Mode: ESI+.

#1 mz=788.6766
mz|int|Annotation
788.677|999|precursor
519.441|403|C33H59O4+
545.458|196|C35H61O4+
184.073|155|
517.426|84|C33H57O4+
521.456|78|C33H61O4+
573.488|57|C37H65O4+
491.409|38|C31H55O4+
547.473|36|C35H63O4+
489.396|25|C31H53O4+
311.258|18|C19H35O3+
571.471|18|C37H63O4+
771.652|17|C49H87O6+ loss of NH3
549.493|16|
543.442|15|
465.392|12|
309.241|11|
185.077|11|
786.135|10|
283.225|10|
493.427|9|
603.533|9|
Level 3: TG 46:4 | C49H86O6 | [M+NH4]+. Sum composition; the individual chains are not resolved. tR 9.6 min.

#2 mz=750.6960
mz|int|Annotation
715.664|999|C47H87O4+ loss of H2O + NH3
750.693|439|precursor
451.413|342|C29H55O3+
88.112|189|
339.288|127|C21H39O3+
733.603|123|
575.505|102|
451.441|91|
715.615|46|
631.088|43|
733.578|31|
733.670|31|
507.444|26|
479.441|25|
465.386|25|
462.295|24|
198.974|24|
Composition C47H92NO5+; not identified further. Class: Glycerolipids. Confidence 1.00. tR 9.7 min.

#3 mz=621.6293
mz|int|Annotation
621.630|999|precursor
310.310|161|C20H40NO+
338.341|160|C22H44NO+
337.359|76|C22H45N2+
327.337|68|C20H43N2O+
355.367|67|C22H47N2O+
309.325|56|C20H41N2+
366.377|23|
299.303|13|C18H39N2O+
383.396|12|
281.296|11|C18H37N2+
534.561|10|C36H72NO+ loss of C4H9NO
282.278|8|C18H36NO+
337.251|8|
603.615|7|C40H79N2O+ loss of H2O
C40H81N2O2+; most likely C40H80N2O2 as [M+H]+. No structure assigned. Confidence 0.99. tR 8.7 min.
Chance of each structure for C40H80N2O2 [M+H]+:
- CCCCCCCCCCCCCCCCCCCC(=O)NCCNC(=O)CCCCCCCCCCCCCCCCC (in silico) (0.21)
- other (0.79)

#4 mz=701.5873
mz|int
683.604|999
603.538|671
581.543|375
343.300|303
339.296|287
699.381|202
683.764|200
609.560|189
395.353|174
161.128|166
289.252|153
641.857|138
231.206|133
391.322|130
No confident match or formula. tR 8.8 min.

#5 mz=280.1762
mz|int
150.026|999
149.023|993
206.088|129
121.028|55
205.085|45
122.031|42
Unassigned. tR 8.9 min.

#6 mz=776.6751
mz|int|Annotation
776.678|999|precursor
507.442|365|C32H59O4+
522.525|166|C34H68NO2+
521.458|91|C33H61O4+
758.741|89|
505.428|84|C32H57O4+
533.458|73|C34H61O4+
540.533|72|C34H70NO3+
545.458|57|C35H61O4+
535.474|50|C34H63O4+
519.440|46|C33H59O4+
559.470|40|C36H63O4+
573.487|36|C37H65O4+
547.473|33|C35H63O4+
531.441|33|C34H59O4+
477.396|30|C30H53O4+
491.411|26|C31H55O4+
479.408|24|C30H55O4+
493.426|24|C31H57O4+
520.511|20|C34H66NO2+
575.506|20|C37H67O4+
494.491|18|C32H64NO2+
Composition C48H90NO6+; not identified further. Class: Glycerolipids. Confidence 0.99. tR 9.5 min.

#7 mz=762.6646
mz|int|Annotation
762.660|999|precursor
493.425|484|C31H57O4+
184.074|148|
519.441|129|C33H59O4+
491.410|124|C31H55O4+
545.457|91|C35H61O4+
521.454|47|C33H61O4+
547.471|46|C35H63O4+
517.426|45|C33H57O4+
573.489|32|C37H65O4+
463.380|31|C29H51O4+
680.626|24|
495.439|23|C31H59O4+
309.247|19|
577.520|18|
185.076|17|
489.399|15|
727.617|14|
549.479|14|
439.386|12|
285.241|11|
465.394|10|
Lipid: TG 44:3 (C47H84O6, [M+NH4]+). Sum composition; the individual chains are not resolved. tR 9.5 min.

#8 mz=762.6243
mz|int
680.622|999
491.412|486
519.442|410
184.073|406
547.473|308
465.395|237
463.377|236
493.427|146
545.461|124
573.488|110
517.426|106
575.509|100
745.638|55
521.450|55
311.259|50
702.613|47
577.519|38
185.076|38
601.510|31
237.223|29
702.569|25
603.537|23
No annotation. tR 9.3 min.

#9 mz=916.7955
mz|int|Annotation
916.798|999|precursor
617.516|460|C39H69O5+
603.536|149|C39H71O4+
591.500|116|C37H67O5+
899.770|108|C57H103O7+ loss of NH3
629.550|68|C41H73O4+
619.534|53|
795.645|51|
601.520|44|C39H69O4+
593.514|20|C37H69O5+
643.538|19|
881.755|15|
577.519|14|
575.506|11|
913.846|11|
279.231|11|
565.485|10|
C57H106NO7+; most likely C57H102O7 as [M+NH4]+. No structure assigned. Class: Glycerolipids. Confidence 0.94. tR 9.6 min.

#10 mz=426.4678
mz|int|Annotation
426.468|999|precursor
338.379|205|C23H48N+ loss of C5H12O
356.389|117|C23H50NO+ loss of C5H10
339.387|22|
340.395|17|C23H50N+ loss of C5H10O
382.441|8|
282.316|6|
58.067|5|
Composition C28H60NO+; not identified further. Class: Organonitrogen compounds. Confidence 0.98. tR 9.4 min.

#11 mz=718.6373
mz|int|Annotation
718.636|999|precursor
683.599|980|C45H79O4+ loss of H2O + NH3
701.608|496|C45H81O5+ loss of NH3
339.289|269|C21H39O3+
419.354|185|C27H47O3+
577.518|96|C37H69O4+
367.318|90|C23H43O3+
313.273|82|C19H37O3+
391.318|80|C25H43O3+
345.315|60|C24H41O+
603.534|55|C39H71O4+
265.251|52|C18H33O+
445.371|39|
365.307|37|
184.071|37|
436.292|28|
327.308|26|
393.336|25|
317.286|24|
135.116|23|
Fragments are those of a diacylglycerol. Mass fits DG 42:4, C45H80O5, as [M+NH4]+. tR 8.7 min.

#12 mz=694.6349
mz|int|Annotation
659.597|999|C43H79O4+ loss of H2O + NH3
694.632|418|precursor
579.534|216|C37H71O4+
339.289|175|C21H39O3+
395.350|171|C25H47O3+
677.612|67|C43H81O5+ loss of NH3
311.257|48|C19H35O3+
264.267|40|C18H34N+
423.383|33|
341.304|21|
C43H84NO5+; most likely C43H80O5 as [M+NH4]+. No structure assigned. Class: Glycerolipids. Confidence 0.99. tR 9.0 min.

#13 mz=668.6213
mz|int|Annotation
633.582|999|C41H77O4+ loss of H2O + NH3
668.620|722|precursor
369.338|301|C23H45O3+
339.290|255|C21H39O3+
651.605|77|
283.260|57|
264.268|54|C18H34N+
367.320|53|C23H43O3+
658.668|49|
311.290|45|
395.353|43|C25H47O3+
292.301|27|
423.383|24|
313.274|23|
Level 3: DG 18:1_20:0 | C41H78O5 | [M+NH4]+. Double-bond positions are not determined. tR 8.9 min.

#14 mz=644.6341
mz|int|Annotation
644.633|999|precursor
278.284|269|C19H36N+
626.625|57|C43H80NO+ loss of H2O
264.268|35|C18H34N+
296.294|34|C19H38NO+
266.283|23|C18H36N+
614.623|12|C42H80NO+ loss of CH2O
250.252|10|
Composition C43H82NO2+; not identified further. Class: Sphingolipids. Confidence 1.00. tR 8.6 min.

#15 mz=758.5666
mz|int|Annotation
758.571|999|precursor
184.073|301|C5H15NO4P+
480.550|44|C33H70N+
756.170|18|
515.396|14|
600.493|11|
502.404|10|
481.421|10|
529.418|8|
PC 34:2, C42H80NO8P, [M+H]+; phosphatidylcholine by its class-specific fragments. tR 9.7 min.

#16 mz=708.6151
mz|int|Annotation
708.616|999|precursor
409.331|562|C25H45O4+
603.537|309|
265.254|68|C18H33O+
699.586|68|
383.315|67|C23H43O4+
659.625|33|
690.713|28|
411.356|26|
575.501|26|C37H67O4+
435.345|25|C27H47O4+
699.643|23|
691.592|23|
59.061|22|
465.401|19|
184.076|18|
699.622|17|
437.357|15|
521.459|15|
519.440|15|
439.371|14|
395.319|13|
Composition C43H82NO6+; not identified further. Class: Glycerolipids. Confidence 1.00. tR 9.0 min.

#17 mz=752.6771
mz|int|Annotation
752.677|999|precursor
481.426|203|C30H57O4+
509.457|147|C32H61O4+
507.440|138|C32H59O4+
479.411|122|C30H55O4+
493.425|110|C31H57O4+
495.441|104|C31H59O4+
535.471|95|C34H63O4+
453.394|73|C28H53O4+
521.458|69|C33H61O4+
734.737|64|
537.490|46|C34H65O4+
563.505|42|C36H67O4+
549.488|41|C35H65O4+
467.407|39|C29H55O4+
577.521|35|C37H69O4+
465.398|35|
717.673|33|
715.670|22|
285.237|19|
735.502|12|
451.377|12|C28H51O4+
Level 3: TG 43:1 | C46H86O6 | [M+NH4]+. tR 9.7 min.

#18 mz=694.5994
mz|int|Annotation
694.597|999|precursor
579.534|977|C37H71O4+
395.315|544|C24H43O4+
603.535|284|C39H71O4+ loss of C3H9NO2
423.347|107|C26H47O4+
575.509|75|
659.592|62|
102.128|56|
369.303|51|
407.250|40|
342.308|36|
593.599|35|
327.289|34|
677.603|33|
677.572|31|
421.331|30|
309.279|28|
311.296|27|
643.626|20|
C42H80NO6+; most likely C42H76O6 as [M+NH4]+. No structure assigned. Class: Glycerolipids. Confidence 0.96. tR 8.7 min.

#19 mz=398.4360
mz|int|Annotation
398.436|999|precursor
310.347|154|C21H44N+ loss of C5H12O
328.356|110|C21H46NO+ loss of C5H10
311.354|27|
312.365|13|
338.379|10|C23H48N+ loss of C3H8O
338.965|8|
296.332|6|C20H42N+
282.317|5|
Composition C26H56NO+; not identified further. Confidence 0.99. tR 8.9 min.

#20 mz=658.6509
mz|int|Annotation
658.652|999|precursor
264.268|168|C18H34N+
292.300|152|C20H38N+
640.641|68|C44H82NO+ loss of H2O
282.279|26|C18H36NO+
310.311|21|C20H40NO+
656.655|21|
628.640|15|C43H82NO+ loss of CH2O
252.269|15|C17H34N+
280.300|12|C19H38N+
374.379|7|C26H48N+
ceramide; Cer 44:2;O2; C44H85NO3; [M+H-H2O]+. tR 8.9 min.

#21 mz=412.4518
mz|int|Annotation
412.452|999|precursor
300.326|147|C19H42NO+
282.315|114|C19H40N+
284.331|50|C19H42N+
283.323|25|
368.424|5|
C27H58NO+; most likely C27H58NO as [M]+. No structure assigned. Class: Organonitrogen compounds. Confidence 0.92. tR 9.2 min.

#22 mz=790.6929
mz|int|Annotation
790.693|999|precursor
547.473|356|C35H63O4+
519.442|331|C33H59O4+
493.426|208|C31H57O4+
491.410|148|C31H55O4+
575.505|148|C37H67O4+
521.457|91|C33H61O4+
573.489|89|C37H65O4+
545.457|50|C35H61O4+
773.665|36|C49H89O6+ loss of NH3
601.520|35|C39H69O4+
311.258|25|C19H35O3+
603.535|24|C39H71O4+
508.509|21|C33H66NO2+
549.487|18|C35H65O4+
339.291|13|
465.394|11|
526.520|11|
283.227|11|
517.428|11|
237.221|10|
788.162|10|
Lipid: TG 46:3 (C49H88O6, [M+NH4]+). Only the total of carbons and double bonds is known. tR 9.6 min.

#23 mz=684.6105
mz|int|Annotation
684.614|999|precursor
467.409|379|C29H55O4+
439.378|298|C27H51O4+
411.347|289|C25H47O4+
523.471|175|C33H63O4+
551.503|115|C35H67O4+
495.443|97|C31H59O4+
383.313|70|C23H43O4+
183.175|21|C12H23O+
397.330|19|C24H45O4+
580.529|19|C36H70NO4+
528.545|14|
211.204|13|
649.611|11|
383.326|10|
624.319|10|
537.500|9|
565.518|8|
667.597|8|
648.629|8|
triacylglycerol; TG 38:0; C41H78O6; [M+NH4]+. tR 9.1 min.

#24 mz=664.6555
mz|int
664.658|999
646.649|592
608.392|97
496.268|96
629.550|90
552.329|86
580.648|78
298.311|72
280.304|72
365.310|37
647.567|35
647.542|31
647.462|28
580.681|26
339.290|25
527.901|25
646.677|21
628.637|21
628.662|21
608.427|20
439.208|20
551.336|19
Unassigned. tR 8.8 min.

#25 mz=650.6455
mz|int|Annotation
632.635|999|C42H82NO2+ loss of H2O
264.269|476|C18H34N+
650.645|251|precursor
614.622|104|C42H80NO+ loss of 2 H2O
282.279|73|C18H36NO+
252.269|44|C17H34N+
602.626|26|
Lipid: Cer 18:1;O2/24:0 (C42H83NO3, [M+H]+). Double-bond positions are not determined. tR 8.9 min.

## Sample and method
Organism or sample type: Homo sapiens
Sample metadata: medium: delipidated serum DMEM; time: 24 h; method: QTOF positive mode; dose: 200 uM; treatment: oleic acid; genotype: GCKR P446L variant overexpression; strain: Huh7 Lok cell line; material: cells
Study: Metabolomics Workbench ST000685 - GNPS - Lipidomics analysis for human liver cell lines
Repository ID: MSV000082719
